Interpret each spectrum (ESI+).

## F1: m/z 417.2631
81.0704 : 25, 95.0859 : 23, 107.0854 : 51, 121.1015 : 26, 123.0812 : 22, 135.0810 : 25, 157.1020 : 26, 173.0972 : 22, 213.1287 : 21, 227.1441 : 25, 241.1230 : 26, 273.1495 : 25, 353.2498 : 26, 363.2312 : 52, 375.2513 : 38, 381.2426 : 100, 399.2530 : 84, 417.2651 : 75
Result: Composition C25H37O5+; not identified further. Class: Prenol lipids. Observed at 4.2 min.
Annotated peaks: 81.0704: C6H9+ | 95.0859: C7H11+ | 107.0854: C8H11+ | 121.1015: C9H13+ | 123.0812: C8H11O+ | 135.0810: C9H11O+ | 157.1020: C12H13+ | 227.1441: C16H19O+ | 241.1230: C16H17O2+ | 273.1495: C17H21O3+ | 363.2312: C25H31O2+ loss of 3 H2O | 381.2426: C25H33O3+ loss of 2 H2O | 399.2530: C25H35O4+ loss of H2O | 417.2651: C25H37O5+ precursor

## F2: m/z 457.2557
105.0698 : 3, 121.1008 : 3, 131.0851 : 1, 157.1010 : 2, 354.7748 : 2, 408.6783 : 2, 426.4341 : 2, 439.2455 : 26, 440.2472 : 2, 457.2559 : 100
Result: Composition C25H38NaO6+; not identified further. Observed at 4.2 min.
Annotated peaks: 105.0698: C8H9+ | 121.1008: C9H13+ | 131.0851: C10H11+ | 157.1010: C12H13+ | 439.2455: C25H36NaO5+ loss of H2O | 457.2559: C25H38NaO6+ precursor

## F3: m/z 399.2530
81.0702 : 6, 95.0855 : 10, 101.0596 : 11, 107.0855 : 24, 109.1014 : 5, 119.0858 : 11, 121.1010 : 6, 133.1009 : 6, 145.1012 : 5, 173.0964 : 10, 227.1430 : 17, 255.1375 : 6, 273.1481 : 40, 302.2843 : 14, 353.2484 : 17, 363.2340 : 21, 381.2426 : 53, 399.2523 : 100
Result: Composition C25H35O4+; not identified further. Class: Prenol lipids. Observed at 4.2 min.
Annotated peaks: 81.0702: C6H9+ | 95.0855: C7H11+ | 101.0596: C5H9O2+ | 107.0855: C8H11+ | 109.1014: C8H13+ | 119.0858: C9H11+ | 121.1010: C9H13+ | 133.1009: C10H13+ | 145.1012: C11H13+ | 173.0964: C12H13O+ | 227.1430: C16H19O+ | 255.1375: C17H19O2+ | 273.1481: C17H21O3+ | 353.2484: C24H33O2+ loss of CH2O2 | 381.2426: C25H33O3+ loss of H2O | 399.2523: C25H35O4+ precursor

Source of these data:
Organism or sample type: Rattus norvegicus
Mass spectrometer: Q Exactive
Preparation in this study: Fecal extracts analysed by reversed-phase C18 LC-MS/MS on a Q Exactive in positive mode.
Treatment: prebiotic diet
Material: feces
Setting: chronic disruption of rhythms
Data set: ONR Primary - Rat - fecal
MassIVE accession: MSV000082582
